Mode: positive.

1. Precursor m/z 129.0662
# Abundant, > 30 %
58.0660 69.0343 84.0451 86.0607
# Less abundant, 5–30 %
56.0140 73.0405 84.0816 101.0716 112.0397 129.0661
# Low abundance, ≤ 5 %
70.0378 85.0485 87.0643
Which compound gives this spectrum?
C5H8N2O2, seen as [M+H]+. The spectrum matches 5,6-dihydro thymine, C1(O)=NCC(C)C(O)=N1 (MSI level 2). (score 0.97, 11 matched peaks). RT 143 s.
Peak assignments: 56.0140 C2H2NO+ (loss of C3H7NO) | 58.0660 C3H8N+ (loss of C2HNO2) | 69.0343 C4H5O+ (loss of CH4N2O) | 73.0405 C2H5N2O+ (loss of C3H4O) | 84.0451 C4H6NO+ (loss of CH3NO) | 86.0607 C4H8NO+ (loss of HNCO) | 101.0716 C4H9N2O+ (loss of CO) | 112.0397 C5H6NO2+ (loss of NH3) | 129.0661 C5H9N2O2+ precursor

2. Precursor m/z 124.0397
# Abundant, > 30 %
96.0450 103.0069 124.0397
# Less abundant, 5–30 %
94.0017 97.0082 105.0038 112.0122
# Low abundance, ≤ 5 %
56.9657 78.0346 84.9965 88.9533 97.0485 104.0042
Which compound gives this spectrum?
Ion formula C6H6NO2+; adduct and structure open. RT 79 s.
Peak assignments: 96.0450 C5H6NO+ (loss of CO) | 124.0397 C6H6NO2+ precursor

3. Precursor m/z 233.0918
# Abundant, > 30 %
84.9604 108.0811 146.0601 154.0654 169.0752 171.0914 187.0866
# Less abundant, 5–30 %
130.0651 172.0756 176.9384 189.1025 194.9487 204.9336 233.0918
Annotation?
Ion formula C12H13N2O3+; adduct and structure open. RT 229 s.
Peak assignments: 108.0811 C7H10N+ (loss of C5H3NO3) | 130.0651 C9H8N+ (loss of C3H5NO3) | 146.0601 C9H8NO+ (loss of C3H5NO2) | 154.0654 C11H8N+ (loss of CH5NO3) | 171.0914 C11H11N2+ (loss of CH2O3) | 172.0756 C11H10NO+ (loss of CH3NO2) | 187.0866 C11H11N2O+ (loss of CH2O2) | 189.1025 C11H13N2O+ (loss of CO2) | 233.0918 C12H13N2O3+ precursor
Structure candidates for C12H12N2O3 [M+H]+, most likely first: 2-oxospiro[1H-indole-3,4'-pyrrolidine]-2'-carboxylic acid, O=C(O)C1CC2(CN1)C(=O)Nc1ccccc12 29% | O=C(O)C1CC2(CNc3ccccc32)C(=O)N1 4% | not listed 67%

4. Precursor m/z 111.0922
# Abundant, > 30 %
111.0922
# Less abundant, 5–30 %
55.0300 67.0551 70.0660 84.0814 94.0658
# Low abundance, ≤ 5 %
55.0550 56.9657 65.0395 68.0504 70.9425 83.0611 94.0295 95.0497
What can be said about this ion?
Ion formula C6H11N2+; adduct and structure open. RT 96 s.
Peak assignments: 55.0300 C2H3N2+ (loss of C4H8) | 55.0550 C4H7+ (loss of C2H4N2) | 65.0395 C5H5+ (loss of CH6N2) | 67.0551 C5H7+ (loss of CH4N2) | 68.0504 C4H6N+ (loss of C2H5N) | 70.0660 C4H8N+ (loss of C2H3N) | 83.0611 C4H7N2+ (loss of C2H4) | 84.0814 C5H10N+ (loss of HCN) | 94.0658 C6H8N+ (loss of NH3) | 111.0922 C6H11N2+ precursor

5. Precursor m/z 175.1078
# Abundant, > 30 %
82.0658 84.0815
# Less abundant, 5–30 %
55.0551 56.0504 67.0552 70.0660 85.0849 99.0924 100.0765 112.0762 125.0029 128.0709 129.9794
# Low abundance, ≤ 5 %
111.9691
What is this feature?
Ion formula C7H15N2O3+; adduct and structure open. RT 106 s.
Peak assignments: 55.0551 C4H7+ (loss of C3H8N2O3) | 56.0504 C3H6N+ (loss of C4H9NO3) | 67.0552 C5H7+ (loss of C2H8N2O3) | 70.0660 C4H8N+ (loss of C3H7NO3) | 82.0658 C5H8N+ (loss of C2H7NO3) | 84.0815 C5H10N+ (loss of C2H5NO3) | 99.0924 C5H11N2+ (loss of C2H4O3) | 100.0765 C5H10NO+ (loss of C2H5NO2) | 112.0762 C6H10NO+ (loss of CH5NO2) | 128.0709 C6H10NO2+ (loss of CH5NO)

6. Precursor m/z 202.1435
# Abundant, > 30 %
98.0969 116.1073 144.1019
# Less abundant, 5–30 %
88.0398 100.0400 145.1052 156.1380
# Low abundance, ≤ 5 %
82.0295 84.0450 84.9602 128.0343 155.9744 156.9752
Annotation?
C10H20NO3+; most likely C10H19NO3 as [M+H]+. No structure assigned. Class: Carboxylic acids and derivatives. RT 382 s.
Peak assignments: 82.0295 C4H4NO+ (loss of C6H16O2) | 84.0450 C4H6NO+ (loss of C6H14O2) | 88.0398 C3H6NO2+ (loss of C7H14O) | 98.0969 C6H12N+ (loss of C4H8O3) | 100.0400 C4H6NO2+ (loss of C6H14O) | 116.1073 C6H14NO+ (loss of C4H6O2) | 144.1019 C7H14NO2+ (loss of C3H6O) | 156.1380 C9H18NO+ (loss of CH2O2)
Structure candidates for C10H19NO3 [M+H]+, most likely first: CCC(C)C(NCCC(C)=O)C(=O)O (in silico) 20% | CC(=O)CC(C)NC(C(=O)O)C(C)C 8% | not listed 72%

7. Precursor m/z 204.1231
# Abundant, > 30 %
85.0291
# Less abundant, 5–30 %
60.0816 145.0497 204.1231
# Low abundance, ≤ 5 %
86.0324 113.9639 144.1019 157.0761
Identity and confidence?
Putatively Acetylcarnitine (C9H18NO4, [M]+): CC(=O)OC(CC(=O)O)C[N+](C)(C)C In shorthand, CAR 2:0. (Lipids and lipid-like molecules / Fatty Acyls). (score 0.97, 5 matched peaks). RT 222 s.
Peak assignments: 60.0816 C3H10N+ protonated trimethylamine | 85.0291 C4H5O2+ acylcarnitine marker | 144.1019 C7H14NO2+ (loss of C2H4O2) | 145.0497 C6H9O4+ from *CC(CC(=O)O)OC(C)=O | 204.1231 C9H18NO4+ precursor

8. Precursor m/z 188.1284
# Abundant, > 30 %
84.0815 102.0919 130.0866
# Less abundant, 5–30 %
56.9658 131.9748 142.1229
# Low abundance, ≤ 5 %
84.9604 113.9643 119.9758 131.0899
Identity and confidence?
C9H18NO3+; most likely C9H17NO3 as [M+H]+. No structure assigned. Class: Carboxylic acids and derivatives. RT 163 s.
Peak assignments: 84.0815 C5H10N+ (loss of C4H8O3) | 102.0919 C5H12NO+ (loss of C4H6O2) | 130.0866 C6H12NO2+ (loss of C3H6O) | 142.1229 C8H16NO+ (loss of CH2O2)
Structure candidates for C9H17NO3 [M+H]+, most likely first: CCC(NC(C)CC(C)=O)C(=O)O (in silico) 20% | CC(=O)CC(C)NC(C)(C)C(=O)O 12% | 3-methyl-2-(3-oxobutylamino)butanoic acid, CC(=O)CCNC(C(=O)O)C(C)C 3% | not listed 65%

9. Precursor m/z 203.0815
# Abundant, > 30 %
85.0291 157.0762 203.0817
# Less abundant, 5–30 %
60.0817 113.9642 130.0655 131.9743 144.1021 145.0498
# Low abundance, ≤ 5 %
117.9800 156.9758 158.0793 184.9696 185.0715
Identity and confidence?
Ion formula C11H11N2O2+; adduct and structure open. RT 226 s.
Peak assignments: 85.0291 C4H5O2+ (loss of C7H6N2) | 130.0655 C9H8N+ (loss of C2H3NO2) | 157.0762 C10H9N2+ (loss of CH2O2) | 185.0715 C11H9N2O+ (loss of H2O) | 203.0817 C11H11N2O2+ precursor

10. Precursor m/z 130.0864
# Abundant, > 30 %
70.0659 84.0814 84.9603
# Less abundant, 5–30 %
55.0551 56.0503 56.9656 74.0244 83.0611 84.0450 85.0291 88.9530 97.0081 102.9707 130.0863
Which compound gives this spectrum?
Ion formula C6H12NO2+; adduct and structure open. RT 99 s.
Peak assignments: 55.0551 C4H7+ (loss of C2H5NO2) | 56.0503 C3H6N+ (loss of C3H6O2) | 70.0659 C4H8N+ (loss of C2H4O2) | 74.0244 C2H4NO2+ (loss of C4H8) | 84.0450 C4H6NO+ (loss of C2H6O) | 84.0814 C5H10N+ (loss of CH2O2) | 85.0291 C4H5O2+ (loss of C2H7N) | 130.0863 C6H12NO2+ precursor
Structure candidates for C6H11NO2 [M+H]+, most likely first: Nipecotic acid, O=C(O)C1CCCNC1 10% | Pipecolic acid, O=C(O)C1CCCCN1 5% | 2-amino-3-methylpent-3-enoic acid, CC=C(C)C(N)C(=O)O 4% | not listed 81%

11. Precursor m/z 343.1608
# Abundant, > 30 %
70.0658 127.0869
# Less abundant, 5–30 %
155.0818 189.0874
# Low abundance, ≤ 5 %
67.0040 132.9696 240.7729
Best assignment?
C14H23N4O6+; most likely C14H22N4O6 as [M+H]+. No structure assigned. Class: Carboxylic acids and derivatives. RT 167 s.
Peak assignments: 70.0658 C4H8N+ | 127.0869 C6H11N2O+ | 155.0818 C7H11N2O2+ (loss of C7H12N2O4) | 189.0874 C7H13N2O4+ (loss of C7H10N2O2)
Structure candidates for C14H22N4O6 [M+H]+, most likely first: NCC(=O)N1CCCC1C(=O)N1CC(O)CC1C(=O)NCC(=O)O (in silico) 20% | not listed 80%

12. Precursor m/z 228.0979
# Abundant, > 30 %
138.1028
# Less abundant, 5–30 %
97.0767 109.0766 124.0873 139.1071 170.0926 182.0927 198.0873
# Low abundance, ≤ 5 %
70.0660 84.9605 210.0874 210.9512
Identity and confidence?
C9H14N3O4+; most likely C9H13N3O4 as [M+H]+. No structure assigned. Class: Carboxylic acids and derivatives. RT 79 s.
Peak assignments: 97.0767 C5H9N2+ (loss of C4H5NO4) | 109.0766 C6H9N2+ (loss of C3H5NO4) | 124.0873 C6H10N3+ (loss of C3H4O4) | 138.1028 C7H12N3+ (loss of C2H2O4) | 170.0926 C7H12N3O2+ (loss of C2H2O2) | 182.0927 C8H12N3O2+ (loss of CH2O2) | 198.0873 C8H12N3O3+ (loss of CH2O)
Structure candidates for C9H13N3O4 [M+H]+, most likely first: Cn1cnc(CC(NC2OCO2)C(=O)O)c1 7% | Cn1cncc1CC(NC(=O)CO)C(=O)O (in silico) 4% | Cn1cnc(CC(NC(=O)CO)C(=O)O)c1 (in silico) 3% | not listed 86%

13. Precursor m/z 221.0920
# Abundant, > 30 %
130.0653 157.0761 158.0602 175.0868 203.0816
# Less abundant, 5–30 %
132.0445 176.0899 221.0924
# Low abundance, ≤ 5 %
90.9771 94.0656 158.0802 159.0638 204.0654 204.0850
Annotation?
C11H13N2O3+; most likely C11H12N2O3 as [M+H]+. No structure assigned. Class: Indoles and derivatives. RT 225 s.
Peak assignments: 130.0653 C9H8N+ (loss of C2H5NO3) | 132.0445 C8H6NO+ (loss of C3H7NO2) | 157.0761 C10H9N2+ (loss of CH2O2 + H2O) | 158.0602 C10H8NO+ (loss of CH5NO2) | 175.0868 C10H11N2O+ (loss of CH2O2) | 203.0816 C11H11N2O2+ (loss of H2O) | 221.0924 C11H13N2O3+ precursor
Structure candidates for C11H12N2O3 [M+H]+, most likely first: Oxindolylalanine, NC(CC1C(=O)Nc2ccccc21)C(=O)O 37% | O=C(O)C1CC2c3ccccc3NOC2N1 4% | 2-(3-amino-2-oxo-3,4-dihydro-1H-quinolin-4-yl)acetic acid, NC1C(=O)Nc2ccccc2C1CC(=O)O 4% | O=C(O)C1CC2(O)c3ccccc3NC2N1 3% | not listed 52%

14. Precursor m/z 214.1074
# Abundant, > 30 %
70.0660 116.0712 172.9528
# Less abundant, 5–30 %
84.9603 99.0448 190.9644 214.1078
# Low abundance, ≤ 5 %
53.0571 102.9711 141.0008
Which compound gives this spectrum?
Ion formula C10H16NO4+; adduct and structure open. RT 221 s.
Peak assignments: 70.0660 C4H8N+ (loss of C6H8O4) | 99.0448 C5H7O2+ (loss of C5H9NO2) | 116.0712 C5H10NO2+ (loss of C5H6O2) | 214.1078 C10H16NO4+ precursor

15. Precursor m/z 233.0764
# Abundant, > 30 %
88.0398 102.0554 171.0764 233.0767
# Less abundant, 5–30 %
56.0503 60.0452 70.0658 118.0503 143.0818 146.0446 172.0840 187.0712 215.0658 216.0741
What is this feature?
Ion formula C8H13N2O6+; adduct and structure open. Class: Carboxylic acids and derivatives. RT 93 s.
Peak assignments: 56.0503 C3H6N+ (loss of C5H7NO6) | 60.0452 C2H6NO+ (loss of C6H7NO5) | 70.0658 C4H8N+ (loss of C4H5NO6) | 88.0398 C3H6NO2+ (loss of C5H7NO4) | 102.0554 C4H8NO2+ (loss of C4H5NO4) | 118.0503 C4H8NO3+ (loss of C4H5NO3) | 143.0818 C6H11N2O2+ (loss of C2H2O4) | 146.0446 C5H8NO4+ (loss of C3H5NO2) | 171.0764 C7H11N2O3+ (loss of CH2O3) | 187.0712 C7H11N2O4+ (loss of CH2O2) | 215.0658 C8H11N2O5+ (loss of H2O) | 216.0741 C8H12N2O5+• | 233.0767 C8H13N2O6+ precursor

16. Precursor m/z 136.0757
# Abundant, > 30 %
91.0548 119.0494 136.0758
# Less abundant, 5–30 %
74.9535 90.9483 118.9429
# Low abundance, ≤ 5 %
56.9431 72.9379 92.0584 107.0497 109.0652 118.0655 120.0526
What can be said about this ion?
Ion formula C8H10NO+; adduct and structure open. May be an in-source fragment. RT 201 s.
Peak assignments: 91.0548 C7H7+ (loss of CH3NO) | 118.0655 C8H8N+ (loss of H2O) | 119.0494 C8H7O+ (loss of NH3) | 136.0758 C8H10NO+ precursor

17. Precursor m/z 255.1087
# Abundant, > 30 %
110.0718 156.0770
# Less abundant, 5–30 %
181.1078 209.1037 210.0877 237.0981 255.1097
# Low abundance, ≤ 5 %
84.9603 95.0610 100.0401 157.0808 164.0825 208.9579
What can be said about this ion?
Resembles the [M+H]+ spectrum of Ser-His (NC(CO)C(=O)NC(Cc1cnc[nH]1)C(=O)O, m/z 243.1088); the precursor differs by +C. Likely C10H14N4O4, observed as [M+H]+. The scaffold is a hypothesis. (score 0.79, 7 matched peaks). RT 77 s.
Peak assignments: 95.0610 C5H7N2+ (loss of C5H8N2O4) | 110.0718 C5H8N3+ (loss of C5H7NO4) | 156.0770 C6H10N3O2+ (loss of C4H5NO2) | 164.0825 C8H10N3O+ (loss of C2H5NO3) | 209.1037 C9H13N4O2+ (loss of CH2O2) | 237.0981 C10H13N4O3+ (loss of H2O) | 255.1097 C10H15N4O4+ precursor

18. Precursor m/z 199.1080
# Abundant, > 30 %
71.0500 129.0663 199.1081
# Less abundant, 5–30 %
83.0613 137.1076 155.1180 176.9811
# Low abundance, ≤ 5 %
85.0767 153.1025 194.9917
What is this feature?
C9H15N2O3+; most likely C9H14N2O3 as [M+H]+. No structure assigned. RT 166 s.
Peak assignments: 71.0500 C4H7O+ (loss of C5H8N2O2) | 83.0613 C4H7N2+ (loss of C5H8O3) | 129.0663 C5H9N2O2+ (loss of C4H6O) | 137.1076 C8H13N2+ (loss of CH2O3) | 155.1180 C8H15N2O+ (loss of CO2) | 199.1081 C9H15N2O3+ precursor

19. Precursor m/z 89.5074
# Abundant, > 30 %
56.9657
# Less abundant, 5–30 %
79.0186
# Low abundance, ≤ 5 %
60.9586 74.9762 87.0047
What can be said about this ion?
No confident match or formula. RT 357 s.

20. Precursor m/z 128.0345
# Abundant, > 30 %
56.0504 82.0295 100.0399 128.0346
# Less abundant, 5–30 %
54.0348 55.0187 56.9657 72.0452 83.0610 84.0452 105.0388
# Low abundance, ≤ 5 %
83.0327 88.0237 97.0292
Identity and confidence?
Ion formula C5H6NO3+; adduct and structure open. RT 384 s.
Peak assignments: 54.0348 C3H4N+ (loss of C2H2O3) | 55.0187 C3H3O+ (loss of C2H3NO2) | 56.0504 C3H6N+ (loss of C2O3) | 72.0452 C3H6NO+ (loss of C2O2) | 82.0295 C4H4NO+ (loss of CH2O2) | 84.0452 C4H6NO+ (loss of CO2) | 100.0399 C4H6NO2+ (loss of CO) | 128.0346 C5H6NO3+ precursor

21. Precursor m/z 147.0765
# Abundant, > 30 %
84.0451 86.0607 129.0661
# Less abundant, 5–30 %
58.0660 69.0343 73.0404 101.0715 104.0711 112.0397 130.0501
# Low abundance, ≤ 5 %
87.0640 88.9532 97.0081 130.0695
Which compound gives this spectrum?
[M+H]+, C5H10N2O3, CC(CNC(N)=O)C(=O)O, beta-Ureidoisobutyric acid [level 2]. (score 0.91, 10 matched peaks). RT 143 s.
Peak assignments: 58.0660 C3H8N+ (loss of C2H3NO3) | 69.0343 C4H5O+ (loss of CH6N2O2) | 73.0404 C2H5N2O+ (loss of C3H6O2) | 84.0451 C4H6NO+ (loss of CH5NO2) | 86.0607 C4H8NO+ (loss of CH3NO2) | 101.0715 C4H9N2O+ (loss of CH2O2) | 104.0711 C4H10NO2+ (loss of HNCO) | 112.0397 C5H6NO2+ (loss of H2O + NH3) | 129.0661 C5H9N2O2+ (loss of H2O)

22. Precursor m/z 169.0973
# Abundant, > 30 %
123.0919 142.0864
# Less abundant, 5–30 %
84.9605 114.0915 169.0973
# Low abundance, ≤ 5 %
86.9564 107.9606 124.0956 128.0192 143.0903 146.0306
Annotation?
C8H13N2O2+; most likely C8H12N2O2 as [M+H]+. No structure assigned. Class: Carboxylic acids and derivatives. RT 323 s.
Peak assignments: 114.0915 C6H12NO+ (loss of C2HNO) | 123.0919 C7H11N2+ (loss of CH2O2) | 142.0864 C7H12NO2+ (loss of HCN) | 169.0973 C8H13N2O2+ precursor
Structure candidates for C8H12N2O2 [M+H]+, most likely first: 1-(cyanomethyl)piperidine-2-carboxylic acid, N#CCN1CCCCC1C(=O)O 16% | 1-(1-cyanoethyl)pyrrolidine-2-carboxylic acid, CC(C#N)N1CCCC1C(=O)O 5% | not listed 79%

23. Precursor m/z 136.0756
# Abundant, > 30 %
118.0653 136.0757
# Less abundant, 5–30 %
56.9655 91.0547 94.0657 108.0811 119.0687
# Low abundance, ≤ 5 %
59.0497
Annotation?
Ion formula C8H10NO+; adduct and structure open. May be an in-source fragment. RT 385 s.
Peak assignments: 91.0547 C7H7+ (loss of CH3NO) | 94.0657 C6H8N+ (loss of C2H2O) | 108.0811 C7H10N+ (loss of CO) | 118.0653 C8H8N+ (loss of H2O) | 136.0757 C8H10NO+ precursor

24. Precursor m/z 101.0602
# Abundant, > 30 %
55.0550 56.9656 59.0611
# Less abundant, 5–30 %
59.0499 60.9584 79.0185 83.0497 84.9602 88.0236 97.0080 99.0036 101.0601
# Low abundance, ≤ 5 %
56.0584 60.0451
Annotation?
C5H9O2+; most likely C5H8O2 as [M+H]+. No structure assigned. RT 337 s.
Peak assignments: 55.0550 C4H7+ (loss of CH2O2) | 59.0499 C3H7O+ (loss of C2H2O) | 83.0497 C5H7O+ (loss of H2O) | 101.0601 C5H9O2+ precursor
Structure candidates for C5H8O2 [M+H]+, most likely first: Acetylacetone, CC(=O)CC(C)=O 34% | Gamma-Valerolactone, CC1CCC(=O)O1 4% | 3,3-Dimethylacrylic acid, CC(C)=CC(=O)O 4% | Glutaraldehyde, O=CCCCC=O 4% | Tiglic acid, CC=C(C)C(=O)O 3% | not listed 51%

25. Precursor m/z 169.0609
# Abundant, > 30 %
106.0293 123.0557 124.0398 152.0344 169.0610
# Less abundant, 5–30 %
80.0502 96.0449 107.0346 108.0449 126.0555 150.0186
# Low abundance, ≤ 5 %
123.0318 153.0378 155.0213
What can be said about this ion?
C7H9N2O3+; most likely C7H8N2O3 as [M+H]+. No structure assigned. RT 97 s.
Peak assignments: 80.0502 C5H6N+ (loss of C2H3NO3) | 96.0449 C5H6NO+ (loss of C2H3NO2) | 106.0293 C6H4NO+ (loss of CH5NO2) | 108.0449 C6H6NO+ (loss of CH3NO2) | 123.0557 C6H7N2O+ (loss of CH2O2) | 124.0398 C6H6NO2+ (loss of CH3NO) | 126.0555 C6H8NO2+ (loss of HNCO) | 152.0344 C7H6NO3+ (loss of NH3) | 169.0610 C7H9N2O3+ precursor

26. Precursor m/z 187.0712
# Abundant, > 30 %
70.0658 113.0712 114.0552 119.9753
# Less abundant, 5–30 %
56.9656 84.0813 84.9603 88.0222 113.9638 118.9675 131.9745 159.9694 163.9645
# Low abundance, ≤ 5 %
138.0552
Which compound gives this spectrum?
Ion formula C7H11N2O4+; adduct and structure open. Class: Carboxylic acids and derivatives. RT 99 s.
Peak assignments: 70.0658 C4H8N+ (loss of C3H3NO4) | 84.0813 C5H10N+ (loss of C2HNO4) | 113.0712 C5H9N2O+ (loss of C2H2O3) | 114.0552 C5H8NO2+ (loss of C2H3NO2)

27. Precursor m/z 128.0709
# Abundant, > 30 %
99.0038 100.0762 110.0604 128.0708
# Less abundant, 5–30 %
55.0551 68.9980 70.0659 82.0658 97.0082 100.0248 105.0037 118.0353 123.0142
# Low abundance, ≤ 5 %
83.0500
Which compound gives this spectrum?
Ion formula C6H10NO2+; adduct and structure open. RT 113 s.
Peak assignments: 55.0551 C4H7+ (loss of C2H3NO2) | 68.9980 C3HO2+ (loss of C3H9N) | 70.0659 C4H8N+ (loss of C2H2O2) | 82.0658 C5H8N+ (loss of CH2O2) | 83.0500 C5H7O+ (loss of CH3NO) | 100.0762 C5H10NO+ (loss of CO) | 110.0604 C6H8NO+ (loss of H2O) | 128.0708 C6H10NO2+ precursor
Structure candidates, most likely first: Allysine, NC(CCCC=O)C(=O)O as [M+H-H2O]+ 10% | 4-amino-5-oxohexanoic acid, CC(=O)C(N)CCC(=O)O as [M+H-H2O]+ 4% | 8-oxa-3-azabicyclo[3.2.1]octan-2-one, O=C1NCC2CCC1O2 as [M+H]+ 4% | 5-oxo-leucine, CC(C=O)CC(N)C(=O)O as [M+H-H2O]+ 4% | not listed 78%

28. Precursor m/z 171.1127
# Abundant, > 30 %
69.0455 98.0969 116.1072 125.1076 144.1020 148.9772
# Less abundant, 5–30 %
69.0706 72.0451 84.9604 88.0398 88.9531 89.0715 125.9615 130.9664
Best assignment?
C8H15N2O2+; most likely C8H14N2O2 as [M+H]+. No structure assigned. RT 362 s.
Peak assignments: 69.0455 C3H5N2+ (loss of C5H10O2) | 69.0706 C5H9+ (loss of C3H6N2O2) | 72.0451 C3H6NO+ (loss of C5H9NO) | 88.0398 C3H6NO2+ (loss of C5H9N) | 89.0715 C3H9N2O+ (loss of C5H6O) | 98.0969 C6H12N+ (loss of C2H3NO2) | 116.1072 C6H14NO+ (loss of C2HNO) | 125.1076 C7H13N2+ (loss of CH2O2) | 144.1020 C7H14NO2+ (loss of HCN)

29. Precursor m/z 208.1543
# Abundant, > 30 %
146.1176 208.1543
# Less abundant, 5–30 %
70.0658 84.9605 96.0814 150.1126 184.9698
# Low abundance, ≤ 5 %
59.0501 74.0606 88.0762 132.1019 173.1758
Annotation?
Ion formula C9H22NO4+; adduct and structure open. RT 208 s.
Peak assignments: 59.0501 C3H7O+ (loss of C6H15NO3) | 70.0658 C4H8N+ (loss of C5H14O4) | 74.0606 C3H8NO+ (loss of C6H14O3) | 88.0762 C4H10NO+ (loss of C5H12O3) | 96.0814 C6H10N+ (loss of C3H12O4) | 132.1019 C6H14NO2+ (loss of C3H8O2) | 146.1176 C7H16NO2+ (loss of C2H6O2) | 150.1126 C6H16NO3+ (loss of C3H6O) | 208.1543 C9H22NO4+ precursor
Structure candidates for C9H22NO4 [M]+, most likely first: tris(2-hydroxyethyl)-(2-hydroxypropyl)azanium, CC(O)C[N+](CCO)(CCO)CCO 19% | not listed 81%

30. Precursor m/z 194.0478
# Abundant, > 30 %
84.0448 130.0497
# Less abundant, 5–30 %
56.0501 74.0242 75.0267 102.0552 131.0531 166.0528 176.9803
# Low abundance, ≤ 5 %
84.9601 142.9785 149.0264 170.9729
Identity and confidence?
C6H12NO4S+; most likely C6H11NO4S as [M+H]+. No structure assigned. Class: Carboxylic acids and derivatives. RT 84 s.
Peak assignments: 56.0501 C3H6N+ (loss of C3H6O4S) | 74.0242 C2H4NO2+ (loss of C4H8O2S) | 84.0448 C4H6NO+ (loss of C2H6O3S) | 102.0552 C4H8NO2+ (loss of C2H4O2S) | 130.0497 C5H8NO3+ (loss of CH4OS) | 149.0264 C5H9O3S+ (loss of CH3NO) | 166.0528 C5H12NO3S+ (loss of CO)

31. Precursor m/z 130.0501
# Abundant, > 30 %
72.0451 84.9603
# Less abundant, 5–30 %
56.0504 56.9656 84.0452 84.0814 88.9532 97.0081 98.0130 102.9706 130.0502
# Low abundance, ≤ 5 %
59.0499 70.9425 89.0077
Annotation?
Ion formula C5H8NO3+; adduct and structure open. RT 121 s.
Peak assignments: 56.0504 C3H6N+ (loss of C2H2O3) | 72.0451 C3H6NO+ (loss of C2H2O2) | 84.0452 C4H6NO+ (loss of CH2O2) | 130.0502 C5H8NO3+ precursor

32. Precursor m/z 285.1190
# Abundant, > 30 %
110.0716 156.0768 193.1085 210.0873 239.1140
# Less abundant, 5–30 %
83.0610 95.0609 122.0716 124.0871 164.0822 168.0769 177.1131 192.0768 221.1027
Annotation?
C11H17N4O5+; most likely C11H16N4O5 as [M+H]+. No structure assigned. RT 91 s.
Peak assignments: 83.0610 C4H7N2+ | 95.0609 C5H7N2+ (loss of C6H10N2O5) | 110.0716 C5H8N3+ (loss of C6H9NO5) | 122.0716 C6H8N3+ (loss of C5H9NO5) | 124.0871 C6H10N3+ (loss of C5H7NO5) | 156.0768 C6H10N3O2+ (loss of C5H7NO3) | 164.0822 C8H10N3O+ (loss of C3H7NO4) | 168.0769 C7H10N3O2+ (loss of C4H7NO3) | 192.0768 C9H10N3O2+ (loss of C2H7NO3) | 210.0873 C9H12N3O3+ (loss of C2H5NO2) | 221.1027 C10H13N4O2+ (loss of CH2O2 + H2O) | 239.1140 C10H15N4O3+ (loss of CH2O2)
Structure candidates for C11H16N4O5 [M+H]+, most likely first: O=C(O)CNCCC(=O)NC(Cc1cnc[nH]1)C(=O)O (in silico) 15% | not listed 85%

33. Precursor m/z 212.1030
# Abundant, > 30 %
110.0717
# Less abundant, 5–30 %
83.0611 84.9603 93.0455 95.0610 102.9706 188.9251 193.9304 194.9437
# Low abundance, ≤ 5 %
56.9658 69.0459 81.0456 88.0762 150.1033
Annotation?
C9H14N3O3+; most likely C9H13N3O3 as [M+H]+. No structure assigned. Class: Carboxylic acids and derivatives. RT 261 s.
Peak assignments: 83.0611 C4H7N2+ (loss of C5H7NO3) | 93.0455 C5H5N2+ (loss of C4H9NO3) | 95.0610 C5H7N2+ (loss of C4H7NO3) | 110.0717 C5H8N3+ (loss of C4H6O3) | 150.1033 C8H12N3+ (loss of CH2O3)

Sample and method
Species: Equus caballus
Method: dd-MS2 acquisition
Material: blood plasma
Title: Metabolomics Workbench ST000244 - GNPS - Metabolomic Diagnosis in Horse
